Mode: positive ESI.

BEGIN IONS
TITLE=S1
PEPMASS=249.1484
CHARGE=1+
249.1483 58 C15H21O3+ (precursor)
231.1382 26 C15H19O2+
221.1539 30 C14H21O2+
213.1277 9 C15H17O+
203.1433 46 C14H19O+
189.1279 9 C13H17O+
185.1325 25 C14H17+
179.1432 13 C12H19O+
175.1482 11 C13H19+
171.1169 11 C13H15+
163.1119 16 C11H15O+
162.0431 13
161.1325 18 C12H17+
161.0965 11 C11H13O+
157.1011 9 C12H13+
147.0805 8 C10H11O+
145.1015 15 C11H13+
143.0861 13 C11H11+
137.0601 13 C8H9O2+
135.1169 7 C10H15+
135.0806 69 C9H11O+
133.1012 8 C10H13+
123.0806 58 C8H11O+
121.0649 100 C8H9O+
119.0857 18 C9H11+
111.0442 67 C6H7O2+
109.1013 10 C8H13+
109.0649 49 C7H9O+
107.0856 26 C8H11+
105.0700 24 C8H9+
95.0855 33 C7H11+
93.0699 26 C7H9+
91.0543 9 C7H7+
81.0700 16 C6H9+
79.0545 8 C6H7+
67.0546 15 C5H7+
END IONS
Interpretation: Composition C15H21O3+; not identified further. It comes off at 176 s.

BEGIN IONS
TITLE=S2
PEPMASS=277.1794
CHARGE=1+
277.1794 100 C17H25O3+ (precursor)
230.9588 9
213.9240 8
149.0961 40 C10H13O+
141.1692 8
135.0804 82 C9H11O+
121.1016 7 C9H13+
95.0856 10 C7H11+
93.0699 11 C7H9+
91.0543 9 C7H7+
88.1170 6
79.0544 13 C6H7+
69.0338 16 C4H5O+
54.9730 6
END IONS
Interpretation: Composition C17H25O3+; not identified further. It comes off at 162 s.
Ranked candidates for C17H24O3 [M+H]+: C=CCC1=C(C)C(OC(=O)C2C(C)(C)C2(C)C)CC1=O 0.13 | CCOC(=O)C=C(C)C=CC1C(C)=CC(=O)CC1(C)C 0.07 | CC(C=CC12OC1(C)CC(O)CC2(C)C)=CC=CC=O 0.03 | other 0.77

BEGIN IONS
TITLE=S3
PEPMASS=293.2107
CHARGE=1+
293.2115 43 C18H29O3+ (precursor)
276.2034 12
275.2003 100 C18H27O2+
257.1903 18 C18H25O+
247.2062 11 C17H27O+
173.1325 12 C13H17+
163.1121 18 C11H15O+
159.1170 17 C12H15+
149.0963 21 C10H13O+
147.1173 22 C11H15+
145.1011 25 C11H13+
137.0962 25 C9H13O+
135.1168 18 C10H15+
135.0803 13 C9H11O+
133.1014 36 C10H13+
131.0857 20 C10H11+
125.0962 18 C8H13O+
123.0806 13 C8H11O+
121.1015 21 C9H13+
119.0857 32 C9H11+
109.1016 20 C8H13+
109.0647 15 C7H9O+
107.0855 52 C8H11+
105.0698 29 C8H9+
97.1013 17 C7H13+
97.0646 14 C6H9O+
95.0855 32 C7H11+
95.0492 14 C6H7O+
93.0702 23 C7H9+
91.0541 14 C7H7+
83.0858 16 C6H11+
81.0700 40 C6H9+
79.0544 20 C6H7+
69.0703 17 C5H9+
67.0547 30 C5H7+
55.0548 16 C4H7+
END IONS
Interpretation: Composition C18H29O3+; not identified further. It comes off at 176 s.

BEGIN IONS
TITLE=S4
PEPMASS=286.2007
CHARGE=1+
224.1365 8
223.1331 100 C13H19O3+
205.1224 17 C13H17O2+
177.1274 30 C12H17O+
163.1118 26
159.1172 5 C12H15+
139.0754 8 C8H11O2+
71.0494 4
END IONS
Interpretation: Likely formula C15H24O4 ([M+NH4]+, ion C15H28NO4+). It comes off at 167 s.

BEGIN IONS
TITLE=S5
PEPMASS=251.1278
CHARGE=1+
251.1308 6 C14H19O4+ (precursor)
233.1526 8
233.1175 26 C14H17O3+
215.1070 18 C14H15O2+
197.0969 6 C14H13O+
189.0915 10 C12H13O2+
187.1120 11 C13H15O+
173.0960 6 C12H13O+
169.1013 9 C13H13+
165.0915 7 C10H13O2+
155.0856 6 C12H11+
149.0601 8 C9H9O2+
147.0805 5 C10H11O+
145.1017 8 C11H13+
141.0700 6 C11H9+
141.0546 9 C7H9O3+
137.0962 7 C9H13O+
137.0598 9 C8H9O2+
135.0804 7 C9H11O+
133.0650 12 C9H9O+
131.0858 8 C10H11+
131.0493 12 C9H7O+
123.0441 7 C7H7O2+
121.0650 13 C8H9O+
113.0597 34 C6H9O2+
109.0649 59 C7H9O+
107.0493 11 C7H7O+
105.0701 7 C8H9+
95.0492 12 C6H7O+
93.0700 9 C7H9+
91.0542 6 C7H7+
81.0700 8 C6H9+
81.0337 100 C5H5O+
79.0545 6 C6H7+
71.0495 6 C4H7O+
67.0547 8 C5H7+
END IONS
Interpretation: Likely formula C14H18O4 ([M+H]+, ion C14H19O4+). It comes off at 175 s.

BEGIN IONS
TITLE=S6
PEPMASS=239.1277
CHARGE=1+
239.1277 38 C13H19O4+ (precursor)
221.1175 41 C13H17O3+
203.1066 20 C13H15O2+
197.1174 23 C11H17O3+
193.1227 6 C12H17O2+
181.0856 12 C10H13O3+
179.1067 49 C11H15O2+
175.1116 6 C12H15O+
163.0755 29 C10H11O2+
161.0963 30 C11H13O+
155.1066 16 C9H15O2+
153.0913 16 C9H13O2+
151.1115 9 C10H15O+
139.0754 32 C8H11O2+
137.0962 77 C9H13O+
135.0806 9 C9H11O+
133.1013 7 C10H13+
133.0859 19 C6H13O3+
126.0998 4
125.0961 100 C8H13O+
123.0443 5 C7H7O2+
121.0648 19 C8H9O+
119.0856 5 C9H11+
113.0961 15 C7H13O+
111.0804 6 C7H11O+
111.0440 13 C6H7O2+
109.1012 11 C8H13+
109.0649 11 C7H9O+
107.0856 39 C8H11+
97.0648 33 C6H9O+
95.0856 33 C7H11+
93.0700 9 C7H9+
89.0598 47 C4H9O2+
85.0285 81 C4H5O2+
83.0494 10 C5H7O+
73.0288 5 C3H5O2+
END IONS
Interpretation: Composition C13H19O4+; not identified further. It comes off at 157 s.

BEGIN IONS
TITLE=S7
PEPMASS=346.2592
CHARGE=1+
293.2107 8 C18H29O3+
276.2041 6
275.2004 53 C18H27O2+
257.1892 8 C18H25O+
213.1483 13 C12H21O3+
195.1381 26
189.1122 19 C9H17O4+
177.1274 7 C12H17O+
173.1175 100 C9H17O3+
163.1119 6 C11H15O+
159.1175 8 C12H15+
155.1068 31 C9H15O2+
149.1329 15 C11H17+
149.0962 10 C10H13O+
147.1172 11 C11H15+
145.1012 9 C11H13+
137.0963 8 C9H13O+
135.1170 10 C10H15+
133.1013 18 C10H13+
131.0857 7 C10H11+
125.0962 17 C8H13O+
121.1013 10 C9H13+
119.0856 16 C9H11+
111.0808 6 C7H11O+
109.1013 39 C8H13+
107.0856 29 C8H11+
105.0699 12 C8H9+
97.1013 12 C7H13+
95.0856 19 C7H11+
93.0700 16 C7H9+
91.0543 9 C7H7+
83.0857 12 C6H11+
81.0701 26 C6H9+
79.0545 12 C6H7+
69.0703 15 C5H9+
67.0546 25 C5H7+
END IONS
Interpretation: Likely formula C18H32O5 ([M+NH4]+, ion C18H36NO5+). It comes off at 175 s.

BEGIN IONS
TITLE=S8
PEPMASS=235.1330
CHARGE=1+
235.1326 4 C14H19O3+ (precursor)
199.1120 3
189.1276 12 C13H17O+
171.1171 8 C13H15+
161.1327 17 C12H17+
161.0964 3
147.0806 10 C10H11O+
137.0599 6 C8H9O2+
135.0805 3
133.1013 5 C10H13+
133.0649 3
123.0442 100 C7H7O2+
121.0649 5 C8H9O+
119.0857 7 C9H11+
111.0442 5 C6H7O2+
109.1013 6 C8H13+
107.0856 9 C8H11+
105.0700 5 C8H9+
97.0286 6 C5H5O2+
95.0856 4 C7H11+
95.0493 6 C6H7O+
93.0700 5 C7H9+
81.0701 5 C6H9+
79.0545 4
67.0546 7 C5H7+
55.0183 4
END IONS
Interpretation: Composition C14H19O3+; not identified further. It comes off at 170 s.

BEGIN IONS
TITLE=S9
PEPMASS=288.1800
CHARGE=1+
254.1473 7
253.1435 100 C14H21O4+
235.1331 21 C14H19O3+
207.1391 6 C13H19O2+
189.1276 14 C13H17O+
161.1326 10 C12H17+
147.0805 6 C10H11O+
137.0599 8 C8H9O2+
123.0442 24 C7H7O2+
109.1016 4
109.0649 13 C7H9O+
107.0857 4
90.9768 4
81.0700 3
END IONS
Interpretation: Likely formula C14H22O5 ([M+NH4]+, ion C14H26NO5+). It comes off at 171 s.

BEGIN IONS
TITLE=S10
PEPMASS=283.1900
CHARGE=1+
266.1826 6
265.1797 76 C16H25O3+
250.1562 4
249.1498 4 C15H21O3+
248.1725 8
247.1694 100 C16H23O2+
237.1852 3
229.1601 4
219.1746 25 C15H23O+
201.1639 7 C15H21+
181.1589 5 C12H21O+
159.1175 4
149.0964 8 C10H13O+
147.1173 3
145.1013 5 C11H13+
137.0599 7 C8H9O2+
135.0806 15 C9H11O+
133.1014 5 C10H13+
133.0862 6
131.0855 3
125.0598 4 C7H9O2+
123.0805 37 C8H11O+
121.1013 5 C9H13+
121.0649 8 C8H9O+
119.0856 7 C9H11+
109.1013 5 C8H13+
109.0650 7 C7H9O+
107.0856 12 C8H11+
105.0700 4 C8H9+
97.0648 4
95.0856 9 C7H11+
93.0701 4 C7H9+
89.0598 13
81.0701 8 C6H9+
79.0545 5 C6H7+
57.0341 4
END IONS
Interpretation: Composition C16H27O4+; not identified further. It comes off at 171 s.

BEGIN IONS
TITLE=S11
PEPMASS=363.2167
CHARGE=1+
363.2203 22 C21H31O5+ (precursor)
345.2068 21 C21H29O4+
331.1917 7 C20H27O4+
313.1807 20 C20H25O3+
285.1842 12 C19H25O2+
203.1437 18 C14H19O+
193.0863 20 C11H13O3+
189.1274 100 C13H17O+
161.0600 13 C10H9O2+
151.1117 14 C10H15O+
147.1165 7 C11H15+
147.0802 12 C10H11O+
137.0601 17 C8H9O2+
133.1012 13 C10H13+
133.0650 51 C9H9O+
129.0546 15 C6H9O3+
121.0651 7 C8H9O+
119.0852 7 C9H11+
111.0441 7 C6H7O2+
109.0650 6 C7H9O+
107.0493 19 C7H7O+
105.0700 18 C8H9+
101.0596 21 C5H9O2+
99.0440 28 C5H7O2+
95.0855 7 C7H11+
95.0492 12 C6H7O+
93.0700 13 C7H9+
91.0545 16 C7H7+
81.0701 22 C6H9+
81.0337 14 C5H5O+
79.0544 7 C6H7+
71.0856 11 C5H11+
71.0495 20 C4H7O+
69.0702 7 C5H9+
67.0546 27 C5H7+
57.0704 14 C4H9+
END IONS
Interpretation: Composition C21H31O5+; not identified further. It comes off at 155 s.

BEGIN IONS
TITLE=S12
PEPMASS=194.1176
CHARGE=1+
194.1178 100 C11H16NO2+ (precursor)
162.0619 2
136.0474 2
135.0442 57 C8H7O2+
107.0492 3 C7H7O+
89.0599 7
81.0701 2
58.0656 17 C3H8N+
56.9653 3
END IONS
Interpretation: Composition C11H16NO2+; not identified further. It comes off at 177 s.
Ranked candidates for C11H16NO2 [M]+: (4-carboxyphenyl)methyl-trimethylazanium, C[N+](C)(C)Cc1ccc(C(=O)O)cc1 0.15 | other 0.85

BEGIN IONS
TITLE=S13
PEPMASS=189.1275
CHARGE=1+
189.1275 100 C13H17O+ (precursor)
174.1041 5
172.1203 4
171.1169 56 C13H15+
161.1327 2
159.1169 12 C12H15+
157.0972 2
156.0935 22 C12H12+•
147.1169 21 C11H15+
147.0805 5 C10H11O+
145.1012 20 C11H13+
143.0855 4 C11H11+
133.1015 2
133.0649 3 C9H9O+
131.0856 3 C10H11+
130.0776 2
119.0856 10 C9H11+
105.0699 5 C8H9+
91.0542 2
69.0338 3 C4H5O+
END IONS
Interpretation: Composition C13H17O+; not identified further. It comes off at 178 s.

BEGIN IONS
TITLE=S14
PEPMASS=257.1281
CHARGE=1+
257.1280 100 C15H17N2O2+ (precursor)
242.1048 63 C14H14N2O2+•
241.1441 8
240.1033 4 C15H14NO2+
239.1494 7
230.1181 8 C14H16NO2+
229.1333 58 C14H17N2O+
229.0981 37 C13H13N2O2+
228.0894 34 C13H12N2O2+•
223.1332 8
213.0658 5 C12H9N2O2+
212.1078 18 C14H14NO+
201.1387 6 C13H17N2+
200.1198 5
200.0954 10 C12H12N2O+•
197.0824 5
184.1122 6 C13H14N+
164.0708 4 C9H10NO2+
133.0863 10
130.9536 5
123.1169 10
113.0597 25 C6H9O2+
111.0806 9 C7H11O+
102.0915 20 C5H12NO+
89.0597 17
81.0700 7 C6H9+
67.0546 7 C5H7+
63.0061 3
56.9651 5
51.9923 3
END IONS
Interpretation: Composition C15H17N2O2+; not identified further. It comes off at 162 s.

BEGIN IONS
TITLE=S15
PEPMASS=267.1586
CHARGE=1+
267.1580 7 C15H23O4+ (precursor)
236.0920 5
231.1379 6 C15H19O2+
161.1327 3
139.1121 7 C9H15O+
137.0594 3
135.0803 3
133.0861 9
123.0806 7 C8H11O+
123.0442 6 C7H7O2+
121.1011 6 C9H13+
111.0441 100 C6H7O2+
109.0648 8 C7H9O+
89.0597 14
87.0441 8 C4H7O2+
81.0701 8 C6H9+
73.0287 13 C3H5O2+
END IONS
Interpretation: Composition C15H23O4+; not identified further. It comes off at 160 s.

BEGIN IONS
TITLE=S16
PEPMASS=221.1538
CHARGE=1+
221.1539 97 C14H21O2+ (precursor)
203.1432 11 C14H19O+
185.1328 12 C14H17+
179.1434 7 C12H19O+
175.1481 11 C13H19+
175.1125 6 C12H15O+
163.1122 10 C11H15O+
161.1325 19 C12H17+
161.0962 15 C11H13O+
159.1170 9 C12H15+
157.1012 8 C12H13+
147.1168 7 C11H15+
147.0810 4
143.0856 4 C11H11+
133.1015 10 C10H13+
127.0754 3
123.0805 8 C8H11O+
121.1012 22 C9H13+
119.0856 39 C9H11+
111.0442 3
109.1013 3
109.0648 12 C7H9O+
107.0856 100 C8H11+
107.0492 3
105.0701 18 C8H9+
95.0856 15 C7H11+
95.0491 18 C6H7O+
93.0701 23 C7H9+
91.0543 9 C7H7+
90.9765 13
87.0439 4
81.0702 15 C6H9+
79.0544 10 C6H7+
69.0704 15 C5H9+
END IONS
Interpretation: Composition C14H21O2+; not identified further. It comes off at 176 s.

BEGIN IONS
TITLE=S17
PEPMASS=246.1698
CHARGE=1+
240.9104 17
222.8995 5
222.1014 6
213.0947 5
211.1335 39 C12H19O3+
205.0991 14
204.0910 23
198.1202 5
197.1171 98 C11H17O3+
196.0946 3
195.0852 7
185.0634 4
179.1068 42 C11H15O2+
176.0599 6
173.1311 4
173.1177 31 C9H17O3+
167.0551 6
161.0961 7 C11H13O+
155.1067 8 C9H15O2+
153.0046 4
151.1121 4 C10H15O+
137.0962 21 C9H13O+
133.1015 5 C10H13+
127.1119 82 C8H15O+
124.0870 68
123.1167 25 C9H15+
119.0852 9 C9H11+
110.1046 4
109.1012 100 C8H13+
95.0858 6 C7H11+
95.0494 5 C6H7O+
93.0701 5 C7H9+
84.9600 7
69.0703 14 C5H9+
56.9653 5
55.0549 4 C4H7+
END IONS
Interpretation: Likely formula C12H20O4 ([M+NH4]+, ion C12H24NO4+). It comes off at 169 s.

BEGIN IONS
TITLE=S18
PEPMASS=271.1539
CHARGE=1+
254.1471 7
253.1436 100 C14H21O4+
235.1331 33 C14H19O3+
217.1225 7 C14H17O2+
207.1382 12 C13H19O2+
199.1119 8 C14H15O+
189.1276 28 C13H17O+
179.1432 4 C12H19O+
171.1170 11 C13H15+
161.1327 29 C12H17+
161.0965 4
151.0755 4
147.0806 12 C10H11O+
137.0598 7 C8H9O2+
135.0805 5 C9H11O+
133.1013 5 C10H13+
123.0442 85 C7H7O2+
121.0650 5 C8H9O+
119.0857 7 C9H11+
111.0442 4 C6H7O2+
109.1013 7 C8H13+
107.0857 10 C8H11+
105.0700 3
97.0286 7 C5H5O2+
95.0856 5 C7H11+
93.0700 5 C7H9+
83.0858 3
81.0701 4 C6H9+
79.0546 3
67.0546 4
END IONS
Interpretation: Composition C14H23O5+; not identified further. It comes off at 170 s.

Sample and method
Source given for the study: environmental samples
Instrument: Q Exactive
Preparation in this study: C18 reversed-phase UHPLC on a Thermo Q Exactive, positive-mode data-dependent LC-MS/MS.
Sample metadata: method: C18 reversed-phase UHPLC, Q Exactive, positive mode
Data set: EMP 500 Metabolomics
Keywords: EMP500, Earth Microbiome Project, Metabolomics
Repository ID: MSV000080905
